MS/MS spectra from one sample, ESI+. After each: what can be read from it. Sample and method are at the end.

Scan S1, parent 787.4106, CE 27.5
m=55.0551 i=12 C4H7+
m=67.0550 i=28 C5H7+
m=79.0549 i=23 C6H7+
m=81.0706 i=30 C6H9+
m=91.0548 i=29 C7H7+
m=93.0704 i=32 C7H9+
m=95.0859 i=19 C7H11+
m=105.0702 i=26 C8H9+
m=107.0859 i=13 C8H11+
m=117.0702 i=12 C9H9+
m=119.0857 i=26 C9H11+
m=121.1015 i=16 C9H13+
m=129.0701 i=10 C10H9+
m=131.0855 i=28 C10H11+
m=133.1014 i=11 C10H13+
m=143.0855 i=11 C11H11+
m=145.1010 i=14 C11H13+
m=353.2463 i=11
m=371.2569 i=14
m=389.2689 i=17 C24H37O4+
m=445.2948 i=100 C27H41O5+
m=463.3051 i=68 C27H43O6+
ID: Ion C39H63O16+, likely [M+H]+ of C39H62O16; structure open. (p = 0.97).

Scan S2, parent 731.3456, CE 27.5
m=70.0657 i=1
m=81.0706 i=1 C6H9+
m=85.0291 i=1 C4H5O2+
m=91.0548 i=1 C7H7+
m=93.0707 i=1 C7H9+
m=136.0624 i=1
m=185.0418 i=1
m=203.0531 i=2 C6H12NaO6+
m=259.0795 i=3 C9H16NaO7+
m=295.1536 i=1 C16H23O5+
m=347.0954 i=1 C12H20NaO10+
m=365.1056 i=3 C12H22NaO11+
m=407.2401 i=2 C21H36NaO6+
m=421.1313 i=1 C15H26NaO12+
m=457.2052 i=5 C20H34NaO10+
m=471.2186 i=4
m=487.2165 i=1
m=569.2933 i=15 C27H46NaO11+
m=570.2956 i=1
m=619.2605 i=1 C28H43O15+
m=633.2703 i=1
m=731.3458 i=100 C33H56NaO16+ precursor
ID: Ion C33H56NaO16+, likely [M+Na]+ of C33H56O16; structure open. (p = 0.95).

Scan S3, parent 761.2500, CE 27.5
m=85.0290 i=8 C4H5O2+
m=97.0291 i=4 C5H5O2+
m=107.0496 i=100 C7H7O+
m=136.0618 i=13
m=177.0546 i=7 C10H9O3+
m=205.0492 i=6 C11H9O4+
m=217.0494 i=6 C12H9O4+
m=235.0602 i=6 C12H11O5+
m=247.0607 i=7 C13H11O5+
m=259.0602 i=8 C14H11O5+
m=341.1016 i=7 C19H17O6+
m=383.1119 i=8 C21H19O7+
m=395.1128 i=8 C22H19O7+
m=407.1128 i=7 C23H19O7+
m=419.1114 i=5
m=425.1224 i=5
m=431.1339 i=10 C22H23O9+
m=443.1340 i=5 C23H23O9+
m=449.1217 i=4
m=461.1439 i=6 C23H25O10+
m=485.1444 i=6
m=497.1443 i=6
ID: Ion C33H45O20+, likely [M+H]+ of C33H44O20; structure open. (p = 0.98).

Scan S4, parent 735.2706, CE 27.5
m=57.0344 i=29 C3H5O+
m=73.0292 i=31 C3H5O2+
m=79.0549 i=35 C6H7+
m=81.0706 i=44 C6H9+
m=85.0290 i=68 C4H5O2+
m=91.0548 i=46 C7H7+
m=93.0704 i=100 C7H9+
m=105.0703 i=82 C8H9+
m=107.0860 i=32 C8H11+
m=119.0859 i=63 C9H11+
m=121.0651 i=85 C8H9O+
m=137.0598 i=26 C8H9O2+
m=141.0182 i=37 C6H5O4+
m=147.1168 i=65 C11H15+
m=157.1010 i=27 C12H13+
m=161.1326 i=38 C12H17+
m=171.1167 i=36 C13H15+
m=175.1117 i=34 C12H15O+
m=189.1276 i=63 C13H17O+
m=217.1224 i=98 C14H17O2+
m=291.1591 i=41 C17H23O4+
m=309.1697 i=64 C17H25O5+
ID: Formula only (level 4): C32H46O19, [M+H]+.

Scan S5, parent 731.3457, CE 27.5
m=55.0550 i=1 C4H7+
m=67.0549 i=1 C5H7+
m=81.0707 i=1 C6H9+
m=91.0548 i=1 C7H7+
m=93.0702 i=1 C7H9+
m=185.0423 i=1 C6H10NaO5+
m=201.0366 i=1 C6H10NaO6+
m=203.0538 i=1
m=259.0796 i=2 C9H16NaO7+
m=331.1008 i=1 C12H20NaO9+
m=347.0946 i=2 C12H20NaO10+
m=365.1051 i=1 C12H22NaO11+
m=407.2405 i=2 C21H36NaO6+
m=441.2092 i=2 C20H34NaO9+
m=457.2039 i=3 C20H34NaO10+
m=471.2160 i=3
m=493.1551 i=2 C20H29O14+
m=499.2121 i=1
m=569.2927 i=17 C27H46NaO11+
m=570.2950 i=1
m=603.2621 i=2 C26H44NaO14+
m=731.3461 i=100 C33H56NaO16+ precursor
ID: Ion C33H56NaO16+, likely [M+Na]+ of C33H56O16; structure open. (p = 0.92).

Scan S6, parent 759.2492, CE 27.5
m=57.0344 i=3
m=69.0343 i=4 C4H5O+
m=71.0499 i=13 C4H7O+
m=79.0548 i=6 C6H7+
m=81.0341 i=4 C5H5O+
m=85.0290 i=15 C4H5O2+
m=91.0547 i=7 C7H7+
m=93.0705 i=23 C7H9+
m=95.0498 i=4
m=97.0290 i=3
m=105.0704 i=4 C8H9+
m=107.0860 i=6 C8H11+
m=119.0856 i=3
m=121.1014 i=24 C9H13+
m=127.0392 i=3
m=137.0233 i=10 C7H5O3+
m=149.0962 i=14 C10H13O+
m=153.0185 i=3
m=229.0498 i=3
m=293.1383 i=4 C16H21O5+
m=303.0499 i=100 C15H11O7+
m=315.0497 i=24 C16H11O7+
ID: Composition C37H43O17+; not identified further. (p = 0.96).

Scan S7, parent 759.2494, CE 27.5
m=69.0342 i=4
m=70.0659 i=9
m=71.0499 i=13 C4H7O+
m=79.0549 i=7 C6H7+
m=81.0342 i=5 C5H5O+
m=85.0291 i=15 C4H5O2+
m=86.0971 i=5
m=91.0547 i=6 C7H7+
m=93.0704 i=24 C7H9+
m=95.0496 i=4 C6H7O+
m=97.0290 i=4
m=105.0704 i=4 C8H9+
m=107.0860 i=5 C8H11+
m=121.1014 i=25 C9H13+
m=137.0234 i=10 C7H5O3+
m=137.0598 i=5 C8H9O2+
m=149.0962 i=12 C10H13O+
m=153.0184 i=4
m=229.0496 i=4 C13H9O4+
m=293.1384 i=5 C16H21O5+
m=303.0499 i=100 C15H11O7+
m=315.0496 i=22 C16H11O7+
ID: Composition C37H43O17+; not identified further. Likely class: Flavonoids. (p = 0.96).

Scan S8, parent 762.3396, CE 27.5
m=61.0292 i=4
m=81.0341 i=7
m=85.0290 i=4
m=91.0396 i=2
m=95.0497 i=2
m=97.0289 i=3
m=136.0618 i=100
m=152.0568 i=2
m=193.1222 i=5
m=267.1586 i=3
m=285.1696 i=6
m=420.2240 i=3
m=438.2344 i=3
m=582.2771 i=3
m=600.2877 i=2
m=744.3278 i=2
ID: Unknown.

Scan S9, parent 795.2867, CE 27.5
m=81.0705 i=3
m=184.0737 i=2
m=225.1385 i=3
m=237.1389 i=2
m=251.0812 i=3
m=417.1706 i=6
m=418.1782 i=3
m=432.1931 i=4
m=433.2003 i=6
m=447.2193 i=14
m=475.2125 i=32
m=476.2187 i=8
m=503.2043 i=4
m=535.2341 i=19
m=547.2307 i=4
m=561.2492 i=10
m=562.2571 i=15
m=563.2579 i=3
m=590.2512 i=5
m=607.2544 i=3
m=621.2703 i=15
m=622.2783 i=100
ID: Unassigned.

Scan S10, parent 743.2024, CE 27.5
m=57.0345 i=4
m=69.0343 i=6 C4H5O+
m=70.0659 i=4
m=71.0499 i=14 C4H7O+
m=85.0291 i=20 C4H5O2+
m=87.0447 i=2
m=97.0289 i=5 C5H5O2+
m=115.0396 i=4
m=121.0284 i=2
m=129.0550 i=3
m=133.0500 i=3
m=137.0233 i=4 C7H5O3+
m=153.0183 i=5 C7H5O4+
m=165.0182 i=2
m=229.0493 i=4 C13H9O4+
m=257.0447 i=3
m=287.0550 i=46 C15H11O6+
m=303.0500 i=100 C15H11O7+
m=345.0600 i=3
m=449.1081 i=3
m=465.1031 i=9 C21H21O12+
ID: Composition C32H39O20+; not identified further. (p = 1.00).

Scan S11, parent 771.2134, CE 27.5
m=71.0499 i=8 C4H7O+
m=81.0342 i=3
m=85.0291 i=8 C4H5O2+
m=89.0392 i=5 C7H5+
m=117.0338 i=15 C8H5O+
m=121.0287 i=5 C7H5O2+
m=145.0285 i=39 C9H5O2+
m=149.0599 i=5 C9H9O2+
m=177.0547 i=100 C10H9O3+
m=287.0550 i=50 C15H11O6+
m=321.0972 i=5 C16H17O7+
m=339.1078 i=6 C16H19O8+
ID: Composition C37H39O18+; not identified further. (p = 1.00).

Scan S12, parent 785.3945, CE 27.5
m=61.0292 i=25 C2H5O2+
m=67.0550 i=24 C5H7+
m=79.0549 i=22 C6H7+
m=81.0705 i=26 C6H9+
m=85.0291 i=24 C4H5O2+
m=91.0396 i=15 C3H7O3+
m=91.0548 i=31 C7H7+
m=93.0704 i=22 C7H9+
m=95.0860 i=13 C7H11+
m=97.0288 i=17 C5H5O2+
m=105.0703 i=24 C8H9+
m=117.0701 i=20 C9H9+
m=129.0700 i=23 C10H9+
m=131.0857 i=25 C10H11+
m=143.0855 i=18 C11H11+
m=145.1012 i=14 C11H13+
m=155.0856 i=14 C12H11+
m=351.2317 i=30 C24H31O2+
m=369.2424 i=22 C24H33O3+
m=387.2532 i=13 C24H35O4+
m=443.2791 i=100 C27H39O5+
m=461.2897 i=53 C27H41O6+
ID: Composition C39H61O16+; not identified further. (p = 0.99).

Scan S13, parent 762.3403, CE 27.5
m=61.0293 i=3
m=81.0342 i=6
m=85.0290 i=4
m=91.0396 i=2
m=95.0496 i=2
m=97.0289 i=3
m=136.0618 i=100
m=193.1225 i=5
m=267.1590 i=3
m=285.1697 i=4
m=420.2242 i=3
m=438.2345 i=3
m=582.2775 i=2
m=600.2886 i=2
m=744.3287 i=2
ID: Not annotated.

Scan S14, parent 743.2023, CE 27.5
m=57.0343 i=4
m=69.0343 i=2
m=71.0499 i=8 C4H7O+
m=73.0291 i=4 C3H5O2+
m=85.0290 i=11 C4H5O2+
m=97.0289 i=2
m=129.0547 i=2
m=137.0233 i=3
m=153.0183 i=3
m=165.0181 i=2
m=229.0494 i=4
m=257.0446 i=2
m=303.0497 i=100 C15H11O7+
m=465.1028 i=17 C21H21O12+
ID: Composition C32H39O20+; not identified further. (p = 1.00).

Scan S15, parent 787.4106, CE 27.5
m=55.0551 i=11 C4H7+
m=67.0551 i=20 C5H7+
m=79.0549 i=18 C6H7+
m=81.0705 i=23 C6H9+
m=85.0290 i=9 C4H5O2+
m=91.0547 i=23 C7H7+
m=93.0704 i=26 C7H9+
m=95.0860 i=18 C7H11+
m=105.0703 i=21 C8H9+
m=107.0859 i=11 C8H11+
m=117.0702 i=12 C9H9+
m=119.0858 i=17 C9H11+
m=121.1013 i=10 C9H13+
m=129.0701 i=10 C10H9+
m=131.0856 i=16 C10H11+
m=133.1012 i=11 C10H13+
m=143.0853 i=10 C11H11+
m=145.1012 i=11 C11H13+
m=159.1173 i=9 C12H15+
m=389.2693 i=8 C24H37O4+
m=445.2949 i=100 C27H41O5+
m=463.3050 i=24 C27H43O6+
ID: Ion C39H63O16+, likely [M+H]+ of C39H62O16; structure open. (p = 0.97).

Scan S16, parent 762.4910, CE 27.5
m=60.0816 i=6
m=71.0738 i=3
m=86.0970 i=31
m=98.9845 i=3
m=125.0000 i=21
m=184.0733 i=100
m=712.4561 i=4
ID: No annotation.

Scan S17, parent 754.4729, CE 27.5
m=67.0550 i=69 C5H7+
m=79.0549 i=73 C6H7+
m=81.0705 i=69 C6H9+
m=91.0547 i=88 C7H7+
m=93.0704 i=100 C7H9+
m=95.0497 i=32 C6H7O+
m=95.0859 i=50 C7H11+
m=105.0702 i=85 C8H9+
m=107.0859 i=32 C8H11+
m=117.0699 i=31 C9H9+
m=119.0858 i=59 C9H11+
m=131.0856 i=26 C10H11+
m=133.1011 i=32 C10H13+
m=145.1012 i=26 C11H13+
m=147.1168 i=50 C11H15+
m=161.1325 i=26 C12H17+
m=171.1173 i=26 C13H15+
m=241.1950 i=27 C18H25+
m=259.2059 i=56 C18H27O+
m=281.1744 i=66 C16H25O4+
m=333.2425 i=38 C21H33O3+
m=539.3730 i=46
ID: Formula C40H64O12 ([M+NH4]+), rings plus double bonds: 9. No structure assigned.

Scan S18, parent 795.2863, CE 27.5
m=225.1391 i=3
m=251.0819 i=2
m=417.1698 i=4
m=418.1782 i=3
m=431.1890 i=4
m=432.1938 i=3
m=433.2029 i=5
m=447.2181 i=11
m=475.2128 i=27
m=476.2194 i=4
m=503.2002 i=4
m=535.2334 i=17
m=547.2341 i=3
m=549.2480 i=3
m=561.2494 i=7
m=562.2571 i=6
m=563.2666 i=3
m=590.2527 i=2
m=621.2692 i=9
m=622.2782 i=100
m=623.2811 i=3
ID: Unknown.

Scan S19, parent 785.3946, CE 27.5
m=61.0293 i=27 C2H5O2+
m=67.0550 i=25 C5H7+
m=79.0549 i=21 C6H7+
m=81.0706 i=25 C6H9+
m=85.0290 i=30 C4H5O2+
m=91.0395 i=14 C3H7O3+
m=91.0548 i=31 C7H7+
m=93.0704 i=21 C7H9+
m=95.0861 i=14 C7H11+
m=97.0289 i=18 C5H5O2+
m=105.0703 i=21 C8H9+
m=117.0702 i=21 C9H9+
m=119.0857 i=16 C9H11+
m=129.0700 i=25 C10H9+
m=131.0856 i=26 C10H11+
m=143.0856 i=20 C11H11+
m=145.1012 i=14 C11H13+
m=155.0853 i=16 C12H11+
m=351.2316 i=35 C24H31O2+
m=369.2424 i=25 C24H33O3+
m=443.2790 i=100 C27H39O5+
m=461.2899 i=55 C27H41O6+
ID: Composition C39H61O16+; not identified further. (p = 0.99).

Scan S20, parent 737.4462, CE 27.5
m=55.0551 i=43 C4H7+
m=61.0293 i=27 C2H5O2+
m=67.0550 i=74 C5H7+
m=79.0549 i=61 C6H7+
m=81.0706 i=77 C6H9+
m=91.0548 i=59 C7H7+
m=93.0705 i=57 C7H9+
m=95.0861 i=47 C7H11+
m=105.0702 i=44 C8H9+
m=107.0858 i=33 C8H11+
m=109.1016 i=26 C8H13+
m=117.0701 i=32 C9H9+
m=119.0857 i=38 C9H11+
m=131.0857 i=40 C10H11+
m=133.1012 i=33 C10H13+
m=143.0856 i=28 C11H11+
m=145.1010 i=35 C11H13+
m=157.1012 i=31 C12H13+
m=517.3527 i=36 C31H49O6+
m=525.3577 i=80 C33H49O5+
m=543.3683 i=100 C33H51O6+
m=575.3948 i=30 C34H55O7+
ID: Composition C40H65O12+; not identified further. (p = 0.95).

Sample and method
Source given for the study: Albizia julibrissin
MS platform: Q Exactive
Title: Reference metabolome of Albizia julibrissin, several tissues, redundant spectra removed
